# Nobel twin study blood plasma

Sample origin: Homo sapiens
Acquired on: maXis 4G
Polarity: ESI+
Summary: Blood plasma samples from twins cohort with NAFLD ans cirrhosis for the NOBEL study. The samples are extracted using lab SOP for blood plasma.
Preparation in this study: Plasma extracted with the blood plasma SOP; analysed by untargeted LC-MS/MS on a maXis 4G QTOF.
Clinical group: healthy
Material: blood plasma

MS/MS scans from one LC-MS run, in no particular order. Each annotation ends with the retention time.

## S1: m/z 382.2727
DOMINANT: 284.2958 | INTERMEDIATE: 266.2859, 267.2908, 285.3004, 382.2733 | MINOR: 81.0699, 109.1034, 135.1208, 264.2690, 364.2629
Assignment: Lipid SPBP 18:0;O2 (C18H40NO5P, [M+H]+); chains and positions are not fixed. (p = 0.94). RT 7.17 min.
Assigned peaks: 81.0699 C6H9+ | 284.2958 C18H38NO+ (loss of H3PO4) | 364.2629 C18H39NO4P+ (loss of H2O) | 382.2733 C18H41NO5P+ precursor

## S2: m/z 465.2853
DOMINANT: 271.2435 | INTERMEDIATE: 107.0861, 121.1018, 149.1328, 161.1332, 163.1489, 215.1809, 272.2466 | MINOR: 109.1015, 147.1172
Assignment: The ion is C26H41O7+. (p = 0.99). RT 6.53 min.
Assigned peaks: 107.0861 C8H11+ | 109.1015 C8H13+ | 121.1018 C9H13+ | 147.1172 C11H15+ | 149.1328 C11H17+ | 161.1332 C12H17+ | 163.1489 C12H19+ | 215.1809 C16H23+ | 271.2435 C20H31+

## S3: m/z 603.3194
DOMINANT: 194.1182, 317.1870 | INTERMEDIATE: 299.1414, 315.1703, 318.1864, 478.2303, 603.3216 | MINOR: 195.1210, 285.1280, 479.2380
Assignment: Likely formula C34H42N4O6 ([M+H]+, ion C34H43N4O6+). Class: Tetrapyrroles and derivatives. (p = 0.93). RT 7.07 min.
Assigned peaks: 194.1182 C11H16NO2+ | 285.1280 C21H17O+ | 299.1414 C17H19N2O3+ | 315.1703 C18H23N2O3+ | 317.1870 C18H25N2O3+ | 318.1864 C22H24NO+ | 479.2380 C31H31N2O3+ | 603.3216 C34H43N4O6+ precursor

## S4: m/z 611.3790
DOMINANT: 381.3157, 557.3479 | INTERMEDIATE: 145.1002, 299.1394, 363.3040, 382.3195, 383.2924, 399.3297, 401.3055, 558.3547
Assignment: The ion is C33H55O10+. Class: Steroids and steroid derivatives. (p = 0.97). RT 5.71 min.
Assigned peaks: 381.3157 C27H41O+ | 399.3297 C27H43O2+ | 401.3055 C26H41O3+ | 557.3479 C33H49O7+ (loss of 3 H2O) | 558.3547 C33H50O7+•

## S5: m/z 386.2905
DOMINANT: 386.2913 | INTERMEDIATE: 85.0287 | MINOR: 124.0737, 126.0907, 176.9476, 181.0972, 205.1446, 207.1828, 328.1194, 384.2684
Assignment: Level 3: CAR 14:1;O | C21H39NO5 | [M+H]+. RT 5.39 min.
Assigned peaks: 85.0287 C4H5O2+ | 205.1446 C10H21O4+ | 386.2913 C21H40NO5+ precursor

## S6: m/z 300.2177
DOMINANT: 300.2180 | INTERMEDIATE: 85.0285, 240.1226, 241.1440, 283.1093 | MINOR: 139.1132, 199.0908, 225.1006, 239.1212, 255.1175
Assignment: acylcarnitine; CAR 9:1; C16H29NO4; [M+H]+. The chain is known only by its carbons and double bonds. RT 4.59 min.
Assigned peaks: 85.0285 C4H5O2+ | 139.1132 C9H15O+ | 241.1440 C13H21O4+ (loss of C3H9N) | 300.2180 C16H30NO4+ precursor

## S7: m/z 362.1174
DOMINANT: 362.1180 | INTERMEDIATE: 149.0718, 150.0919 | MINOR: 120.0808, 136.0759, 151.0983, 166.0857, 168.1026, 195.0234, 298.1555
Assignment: Level 3: C17H19N3O4S | [M+H]+ | Omeprazole sulfone or isomer | COc1ccc2[nH]c(S(=O)(=O)Cc3ncc(C)c(OC)c3C)nc2c1. Compound class: Benzimidazoles. RT 4.16 min.
Assigned peaks: 120.0808 C8H10N+ | 136.0759 C8H10NO+ | 149.0718 C8H9N2O+ | 150.0919 C9H12NO+ | 168.1026 C9H14NO2+ | 298.1555 C17H20N3O2+ (loss of O2S) | 362.1180 C17H20N3O4S+ precursor

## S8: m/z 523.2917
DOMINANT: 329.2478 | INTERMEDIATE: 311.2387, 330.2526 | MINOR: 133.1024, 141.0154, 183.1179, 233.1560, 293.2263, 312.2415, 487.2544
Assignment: The ion is C28H43O9+. Class: Steroids and steroid derivatives. (p = 0.97). RT 5.90 min.
Assigned peaks: 133.1024 C10H13+ | 183.1179 C14H15+ | 233.1560 C15H21O2+ | 293.2263 C22H29+ | 311.2387 C22H31O+ | 329.2478 C22H33O2+

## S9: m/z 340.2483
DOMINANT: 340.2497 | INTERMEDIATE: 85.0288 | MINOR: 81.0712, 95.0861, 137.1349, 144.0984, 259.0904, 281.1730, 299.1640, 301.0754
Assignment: The ion is C19H34NO4+. Class: Fatty Acyls. (p = 0.94). RT 5.77 min.
Assigned peaks: 81.0712 C6H9+ | 85.0288 C4H5O2+ | 95.0861 C7H11+ | 340.2497 C19H34NO4+ precursor

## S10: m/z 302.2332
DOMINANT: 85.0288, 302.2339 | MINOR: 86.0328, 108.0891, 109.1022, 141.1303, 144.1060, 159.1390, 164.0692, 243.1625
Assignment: The ion is C16H32NO4+. Class: Fatty Acyls. (p = 0.98). RT 4.89 min.
Assigned peaks: 85.0288 C4H5O2+ | 109.1022 C8H13+ | 159.1390 C9H19O2+ | 302.2339 C16H32NO4+ precursor

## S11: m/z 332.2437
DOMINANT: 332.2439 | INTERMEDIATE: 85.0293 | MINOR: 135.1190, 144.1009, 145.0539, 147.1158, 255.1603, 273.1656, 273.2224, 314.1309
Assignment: The ion is C17H34NO5+. Class: Fatty Acyls. (p = 0.93). RT 4.58 min.
Assigned peaks: 85.0293 C4H5O2+ | 255.1603 C14H23O4+ (loss of C3H11NO) | 332.2439 C17H34NO5+ precursor

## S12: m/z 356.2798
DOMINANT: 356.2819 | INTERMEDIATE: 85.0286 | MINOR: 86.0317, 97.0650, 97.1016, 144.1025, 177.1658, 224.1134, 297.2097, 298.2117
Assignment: Level 3: CAR 13:1 | C20H37NO4 | [M+H]+. The chain is known only by its carbons and double bonds. RT 6.52 min.
Assigned peaks: 85.0286 C4H5O2+ | 97.0650 C6H9O+ | 97.1016 C7H13+ | 144.1025 C7H14NO2+ | 356.2819 C20H38NO4+ precursor

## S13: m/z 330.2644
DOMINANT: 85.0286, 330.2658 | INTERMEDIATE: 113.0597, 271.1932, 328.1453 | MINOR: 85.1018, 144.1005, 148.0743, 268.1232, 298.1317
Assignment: The ion is C18H36NO4+. Class: Fatty Acyls. (p = 0.96). RT 5.91 min.
Assigned peaks: 85.0286 C4H5O2+ | 85.1018 C6H13+ | 113.0597 C6H9O2+ | 271.1932 C15H27O4+ (loss of C3H9N) | 330.2658 C18H36NO4+ precursor

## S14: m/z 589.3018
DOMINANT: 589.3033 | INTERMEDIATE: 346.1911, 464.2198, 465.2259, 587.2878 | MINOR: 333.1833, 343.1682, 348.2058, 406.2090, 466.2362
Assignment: Likely formula C33H40N4O6 ([M+H]+, ion C33H41N4O6+). Class: Tetrapyrroles and derivatives. (p = 0.94). RT 5.22 min.
Assigned peaks: 333.1833 C18H25N2O4+ | 343.1682 C19H23N2O4+ | 346.1911 C22H24N3O+ | 348.2058 C19H28N2O4+• | 406.2090 C21H30N2O6+• | 464.2198 C26H30N3O5+ | 465.2259 C26H31N3O5+• | 466.2362 C26H32N3O5+ | 589.3033 C33H41N4O6+ precursor
Chance of each structure for C33H40N4O6 [M+H]+: 0.11 CC=C1C(=Cc2[nH]c(C=C3N=C(CC4NC(=O)C(CC)=C4C)C(C)=C3CCC(=O)O)c(CCC(=O)O)c2C)NC(=O)C1C (in silico) | 0.89 something else

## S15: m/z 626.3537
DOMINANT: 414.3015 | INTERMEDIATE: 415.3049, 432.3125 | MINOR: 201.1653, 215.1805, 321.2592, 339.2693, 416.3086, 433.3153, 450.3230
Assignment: Likely formula C32H51NO11 ([M+H]+, ion C32H52NO11+). Class: Steroids and steroid derivatives. (p = 0.95). RT 4.91 min.
Assigned peaks: 201.1653 C15H21+ | 215.1805 C16H23+ | 321.2592 C24H33+ | 339.2693 C24H35O+ | 414.3015 C26H40NO3+ | 432.3125 C26H42NO4+ | 450.3230 C26H44NO5+
Chance of each structure for C32H51NO11 [M+H]+: 0.14 Glycochenodeoxycholic acid 3-glucuronide, CC(CCC(=O)NCC(=O)O)C1CCC2C3C(O)CC4CC(OC5OC(C(=O)O)C(O)C(O)C5O)CCC4(C)C3CCC12C | 0.08 CC(CCC(=O)NCC(=O)O)C1CCC2C3CCC4CC(OC5OC(C(=O)O)C(O)C(O)C5O)CCC4(C)C3CC(O)C12C (in silico) | 0.78 something else

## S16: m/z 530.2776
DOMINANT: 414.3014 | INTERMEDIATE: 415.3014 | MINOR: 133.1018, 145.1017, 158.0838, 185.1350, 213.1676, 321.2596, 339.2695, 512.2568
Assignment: The ion is C26H44NO8S+. Class: Steroids and steroid derivatives. (p = 0.99). RT 4.66 min.
Assigned peaks: 133.1018 C10H13+ | 145.1017 C11H13+ | 213.1676 C13H25S+ | 321.2596 C24H33+ | 339.2695 C24H35O+

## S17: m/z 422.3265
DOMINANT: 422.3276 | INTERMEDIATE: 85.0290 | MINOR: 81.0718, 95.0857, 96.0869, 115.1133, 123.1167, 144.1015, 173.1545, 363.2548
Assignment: Lipid: CAR 18:3 (C25H43NO4, [M+H]+). RT 7.53 min.
Assigned peaks: 85.0290 C4H5O2+ | 95.0857 C7H11+ | 115.1133 C7H15O+ | 123.1167 C9H15+ | 144.1015 C7H14NO2+ | 173.1545 C10H21O2+ | 363.2548 C22H35O4+ (loss of C3H9N) | 422.3276 C25H44NO4+ precursor

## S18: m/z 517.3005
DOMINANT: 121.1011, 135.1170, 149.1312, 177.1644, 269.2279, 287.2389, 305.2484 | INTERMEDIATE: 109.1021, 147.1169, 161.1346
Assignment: The ion is C26H45O10+. (p = 1.00). RT 5.17 min.
Assigned peaks: 109.1021 C8H13+ | 121.1011 C9H13+ | 135.1170 C10H15+ | 147.1169 C11H15+ | 177.1644 C13H21+ | 269.2279 C20H29+ | 287.2389 C20H31O+ | 305.2484 C20H33O2+

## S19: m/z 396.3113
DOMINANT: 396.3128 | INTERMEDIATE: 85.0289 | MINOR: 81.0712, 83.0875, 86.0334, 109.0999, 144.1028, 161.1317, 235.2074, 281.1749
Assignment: The ion is C23H42NO4+. Class: Fatty Acyls. (p = 1.00). RT 7.21 min.
Assigned peaks: 81.0712 C6H9+ | 85.0289 C4H5O2+ | 144.1028 C7H14NO2+ | 235.2074 C16H27O+ | 281.1749 C16H25O4+ | 396.3128 C23H42NO4+ precursor

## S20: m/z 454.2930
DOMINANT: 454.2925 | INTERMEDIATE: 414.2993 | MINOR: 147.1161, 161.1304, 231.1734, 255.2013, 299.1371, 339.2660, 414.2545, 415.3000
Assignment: The ion is C26H41NNaO4+. Another ion of the same compound would help confirm this. (p = 0.95). RT 4.77 min.
Assigned peaks: 231.1734 C14H24NaO+ | 339.2660 C22H36NaO+ | 454.2925 C26H41NNaO4+ precursor

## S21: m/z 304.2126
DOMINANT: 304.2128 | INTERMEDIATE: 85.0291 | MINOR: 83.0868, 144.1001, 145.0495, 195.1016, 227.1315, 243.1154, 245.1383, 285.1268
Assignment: The ion is C15H30NO5+. Class: Fatty Acyls. (p = 0.96). RT 3.28 min.
Assigned peaks: 83.0868 C6H11+ | 85.0291 C4H5O2+ | 145.0495 C6H9O4+ | 245.1383 C12H21O5+ (loss of C3H9N) | 304.2128 C15H30NO5+ precursor

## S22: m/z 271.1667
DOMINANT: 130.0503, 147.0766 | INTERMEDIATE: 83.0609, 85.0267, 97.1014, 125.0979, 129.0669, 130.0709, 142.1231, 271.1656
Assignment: The ion is C13H23N2O4+. Class: Carboxylic acids and derivatives. (p = 0.96). RT 3.71 min.
Assigned peaks: 83.0609 C4H7N2+ | 97.1014 C7H13+ | 129.0669 C5H9N2O2+ | 130.0503 C5H8NO3+ | 142.1231 C8H16NO+ | 147.0766 C5H11N2O3+ | 271.1656 C13H23N2O4+ precursor

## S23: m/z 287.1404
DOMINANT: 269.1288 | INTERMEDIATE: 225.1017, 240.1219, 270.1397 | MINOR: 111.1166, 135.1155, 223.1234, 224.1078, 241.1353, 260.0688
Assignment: Likely formula C16H18N2O3 ([M+H]+, ion C16H19N2O3+). (p = 0.90). RT 4.75 min.
Assigned peaks: 111.1166 C8H15+ | 223.1234 C15H15N2+ (loss of CH2O2 + H2O) | 224.1078 C15H14NO+ (loss of CH5NO2) | 241.1353 C15H17N2O+ (loss of CH2O2) | 269.1288 C16H17N2O2+ (loss of H2O)
Chance of each structure for C16H18N2O3 [M+H]+: 0.25 Pilosine, Cn1cncc1CC1COC(=O)C1C(O)c1ccccc1 | 0.10 Epiisopiloturine, Cn1cnc(CC2COC(=O)C2C(O)c2ccccc2)c1 | 0.65 something else

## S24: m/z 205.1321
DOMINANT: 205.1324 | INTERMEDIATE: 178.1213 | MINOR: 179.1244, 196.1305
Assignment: The ion is C10H18N2NaO+. (p = 0.94). RT 3.87 min.
Assigned peaks: 178.1213 C9H17NNaO+ (loss of HCN) | 205.1324 C10H18N2NaO+ precursor

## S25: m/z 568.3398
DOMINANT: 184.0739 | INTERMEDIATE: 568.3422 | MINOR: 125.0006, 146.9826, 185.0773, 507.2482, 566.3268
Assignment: The ion is C30H51NO7P+. Class: Glycerophospholipids. (p = 0.99). RT 7.52 min.
Assigned peaks: 125.0006 C2H6O4P+ | 184.0739 C5H15NO4P+ | 568.3422 C30H51NO7P+ precursor

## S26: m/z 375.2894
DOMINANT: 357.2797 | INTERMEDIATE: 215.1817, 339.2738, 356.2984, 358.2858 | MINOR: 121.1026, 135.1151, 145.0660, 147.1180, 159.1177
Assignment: The ion is C24H39O3+. Class: Steroids and steroid derivatives. (p = 0.99). RT 6.30 min.
Assigned peaks: 121.1026 C9H13+ | 145.0660 C10H9O+ | 147.1180 C11H15+ | 159.1177 C12H15+ | 215.1817 C16H23+ | 357.2797 C24H37O2+ (loss of H2O)

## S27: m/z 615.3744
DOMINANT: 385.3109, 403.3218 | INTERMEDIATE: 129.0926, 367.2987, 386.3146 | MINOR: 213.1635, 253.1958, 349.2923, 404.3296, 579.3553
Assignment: Likely formula C32H54O11 ([M+H]+, ion C32H55O11+). Class: Steroids and steroid derivatives. (p = 0.92). RT 5.46 min.
Assigned peaks: 213.1635 C16H21+ | 253.1958 C19H25+ | 385.3109 C26H41O2+ | 403.3218 C26H43O3+ | 404.3296 C26H44O3+• | 579.3553 C32H51O9+ (loss of 2 H2O)
